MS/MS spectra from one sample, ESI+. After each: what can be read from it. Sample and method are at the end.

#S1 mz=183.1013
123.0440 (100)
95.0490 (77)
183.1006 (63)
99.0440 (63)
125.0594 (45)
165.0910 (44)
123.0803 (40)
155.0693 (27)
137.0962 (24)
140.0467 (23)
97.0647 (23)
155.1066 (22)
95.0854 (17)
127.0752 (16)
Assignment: Ion formula C10H15O3+; adduct and structure open. Confidence 1.00. RT = 104 s.
Peak assignments: 183.1006 = C10H15O3+ (precursor); 165.0910 = C10H13O2+; 155.1066 = C9H15O2+; 155.0693 = C8H11O3+; 140.0467 = C7H8O3+•; 137.0962 = C9H13O+; 127.0752 = C7H11O2+; 125.0594 = C7H9O2+; 123.0803 = C8H11O+; 123.0440 = C7H7O2+; 99.0440 = C5H7O2+; 97.0647 = C6H9O+; 95.0854 = C7H11+; 95.0490 = C6H7O+

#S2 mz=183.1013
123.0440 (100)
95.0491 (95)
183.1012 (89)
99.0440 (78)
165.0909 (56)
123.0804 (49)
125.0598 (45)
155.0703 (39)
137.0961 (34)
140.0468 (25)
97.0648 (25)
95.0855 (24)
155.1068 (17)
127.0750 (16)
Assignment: Ion formula C10H15O3+; adduct and structure open. Confidence 1.00. RT = 88 s.
Peak assignments: 183.1012 = C10H15O3+ (precursor); 165.0909 = C10H13O2+; 155.1068 = C9H15O2+; 155.0703 = C8H11O3+; 140.0468 = C7H8O3+•; 137.0961 = C9H13O+; 127.0750 = C7H11O2+; 125.0598 = C7H9O2+; 123.0804 = C8H11O+; 123.0440 = C7H7O2+; 99.0440 = C5H7O2+; 97.0648 = C6H9O+; 95.0855 = C7H11+; 95.0491 = C6H7O+

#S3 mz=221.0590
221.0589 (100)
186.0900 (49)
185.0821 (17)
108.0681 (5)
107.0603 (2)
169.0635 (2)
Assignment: Likely formula C10H9ClN4 ([M+H]+, ion C10H10ClN4+). Confidence 0.98. RT = 57 s.
Peak assignments: 221.0589 = C10H10ClN4+ (precursor); 186.0900 = C10H10N4+•; 185.0821 = C10H9N4+
Chance of each structure for C10H9ClN4 [M+H]+: 4-N-(6-chloropyridazin-3-yl)benzene-1,4-diamine, Nc1ccc(Nc2ccc(Cl)nn2)cc1: 0.29; 4-N-(5-chloropyrimidin-2-yl)benzene-1,4-diamine, Nc1ccc(Nc2ncc(Cl)cn2)cc1: 0.04; Nc1ccc(Nc2nccc(Cl)n2)cc1 (in silico): 0.03; other: 0.64

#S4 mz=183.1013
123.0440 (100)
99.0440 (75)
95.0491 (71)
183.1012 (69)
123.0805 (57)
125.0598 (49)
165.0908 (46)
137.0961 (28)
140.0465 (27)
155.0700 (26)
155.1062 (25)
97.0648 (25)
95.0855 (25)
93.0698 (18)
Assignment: Ion formula C10H15O3+; adduct and structure open. Confidence 1.00. RT = 73 s.
Peak assignments: 183.1012 = C10H15O3+ (precursor); 165.0908 = C10H13O2+; 155.1062 = C9H15O2+; 155.0700 = C8H11O3+; 140.0465 = C7H8O3+•; 137.0961 = C9H13O+; 125.0598 = C7H9O2+; 123.0805 = C8H11O+; 123.0440 = C7H7O2+; 99.0440 = C5H7O2+; 97.0648 = C6H9O+; 95.0855 = C7H11+; 95.0491 = C6H7O+; 93.0698 = C7H9+

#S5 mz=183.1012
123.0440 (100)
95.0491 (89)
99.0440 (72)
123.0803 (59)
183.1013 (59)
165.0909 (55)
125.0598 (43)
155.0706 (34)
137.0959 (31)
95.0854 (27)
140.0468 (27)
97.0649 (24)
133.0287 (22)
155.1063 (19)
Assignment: Ion formula C10H15O3+; adduct and structure open. Confidence 1.00. RT = 99 s.
Peak assignments: 183.1013 = C10H15O3+ (precursor); 165.0909 = C10H13O2+; 155.1063 = C9H15O2+; 155.0706 = C8H11O3+; 140.0468 = C7H8O3+•; 137.0959 = C9H13O+; 125.0598 = C7H9O2+; 123.0803 = C8H11O+; 123.0440 = C7H7O2+; 99.0440 = C5H7O2+; 97.0649 = C6H9O+; 95.0854 = C7H11+; 95.0491 = C6H7O+

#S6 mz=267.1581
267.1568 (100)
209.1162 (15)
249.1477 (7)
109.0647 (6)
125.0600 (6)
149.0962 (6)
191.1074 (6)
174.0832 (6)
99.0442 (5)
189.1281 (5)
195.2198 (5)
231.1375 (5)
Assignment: Not annotated. RT = 68 s

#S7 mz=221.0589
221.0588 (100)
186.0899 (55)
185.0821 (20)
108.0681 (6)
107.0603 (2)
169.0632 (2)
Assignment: Likely formula C10H9ClN4 ([M+H]+, ion C10H10ClN4+). Confidence 0.98. RT = 63 s.
Peak assignments: 221.0588 = C10H10ClN4+ (precursor); 186.0899 = C10H10N4+•; 185.0821 = C10H9N4+; 108.0681 = C6H8N2+•; 107.0603 = C6H7N2+
Chance of each structure for C10H9ClN4 [M+H]+: 4-N-(6-chloropyridazin-3-yl)benzene-1,4-diamine, Nc1ccc(Nc2ccc(Cl)nn2)cc1: 0.29; 4-N-(5-chloropyrimidin-2-yl)benzene-1,4-diamine, Nc1ccc(Nc2ncc(Cl)cn2)cc1: 0.04; Nc1ccc(Nc2nccc(Cl)n2)cc1 (in silico): 0.03; other: 0.64

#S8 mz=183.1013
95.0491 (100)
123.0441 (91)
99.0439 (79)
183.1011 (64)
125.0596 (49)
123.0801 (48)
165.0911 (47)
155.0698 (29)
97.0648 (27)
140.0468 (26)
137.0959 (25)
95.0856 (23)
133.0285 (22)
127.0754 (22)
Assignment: Ion formula C10H15O3+; adduct and structure open. Confidence 1.00. RT = 67 s.
Peak assignments: 183.1011 = C10H15O3+ (precursor); 165.0911 = C10H13O2+; 155.0698 = C8H11O3+; 140.0468 = C7H8O3+•; 137.0959 = C9H13O+; 127.0754 = C7H11O2+; 125.0596 = C7H9O2+; 123.0801 = C8H11O+; 123.0441 = C7H7O2+; 99.0439 = C5H7O2+; 97.0648 = C6H9O+; 95.0856 = C7H11+; 95.0491 = C6H7O+

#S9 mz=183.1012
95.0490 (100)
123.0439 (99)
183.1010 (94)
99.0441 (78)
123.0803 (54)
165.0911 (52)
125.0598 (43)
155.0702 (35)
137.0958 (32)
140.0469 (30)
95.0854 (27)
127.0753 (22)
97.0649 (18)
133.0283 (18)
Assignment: Ion formula C10H15O3+; adduct and structure open. Confidence 1.00. RT = 78 s.
Peak assignments: 183.1010 = C10H15O3+ (precursor); 165.0911 = C10H13O2+; 155.0702 = C8H11O3+; 140.0469 = C7H8O3+•; 137.0958 = C9H13O+; 127.0753 = C7H11O2+; 125.0598 = C7H9O2+; 123.0803 = C8H11O+; 123.0439 = C7H7O2+; 99.0441 = C5H7O2+; 97.0649 = C6H9O+; 95.0854 = C7H11+; 95.0490 = C6H7O+

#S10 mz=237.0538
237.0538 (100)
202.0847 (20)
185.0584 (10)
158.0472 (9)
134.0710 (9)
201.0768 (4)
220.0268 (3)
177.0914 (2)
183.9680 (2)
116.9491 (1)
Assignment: Likely formula C10H9ClN4O ([M+H]+, ion C10H10ClN4O+). Confidence 0.84. RT = 105 s.
Peak assignments: 237.0538 = C10H10ClN4O+ (precursor); 220.0268 = C10H7ClN3O+; 202.0847 = C10H10N4O+•; 201.0768 = C10H9N4O+; 134.0710 = C7H8N3+

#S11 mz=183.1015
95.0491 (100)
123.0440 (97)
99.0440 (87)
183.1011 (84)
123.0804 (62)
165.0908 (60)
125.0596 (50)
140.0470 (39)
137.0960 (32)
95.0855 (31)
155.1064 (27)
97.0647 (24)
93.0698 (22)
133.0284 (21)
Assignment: Ion formula C10H15O3+; adduct and structure open. Confidence 0.97. RT = 83 s.
Peak assignments: 183.1011 = C10H15O3+ (precursor); 165.0908 = C10H13O2+; 155.1064 = C9H15O2+; 140.0470 = C7H8O3+•; 137.0960 = C9H13O+; 125.0596 = C7H9O2+; 123.0804 = C8H11O+; 123.0440 = C7H7O2+; 99.0440 = C5H7O2+; 97.0647 = C6H9O+; 95.0855 = C7H11+; 95.0491 = C6H7O+; 93.0698 = C7H9+

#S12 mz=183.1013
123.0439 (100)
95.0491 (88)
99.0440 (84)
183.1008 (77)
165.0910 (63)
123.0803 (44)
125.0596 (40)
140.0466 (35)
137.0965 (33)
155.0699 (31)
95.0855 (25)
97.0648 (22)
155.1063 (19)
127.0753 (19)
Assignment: Ion formula C10H15O3+; adduct and structure open. Confidence 1.00. RT = 93 s.
Peak assignments: 183.1008 = C10H15O3+ (precursor); 165.0910 = C10H13O2+; 155.1063 = C9H15O2+; 155.0699 = C8H11O3+; 140.0466 = C7H8O3+•; 137.0965 = C9H13O+; 127.0753 = C7H11O2+; 125.0596 = C7H9O2+; 123.0803 = C8H11O+; 123.0439 = C7H7O2+; 99.0440 = C5H7O2+; 97.0648 = C6H9O+; 95.0855 = C7H11+; 95.0491 = C6H7O+

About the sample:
Mass spectrometer: Q Exactive
Study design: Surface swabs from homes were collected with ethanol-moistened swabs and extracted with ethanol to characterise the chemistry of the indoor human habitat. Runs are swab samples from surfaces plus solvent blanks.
Run details: run type: blank
Study: Homechem LCMS data
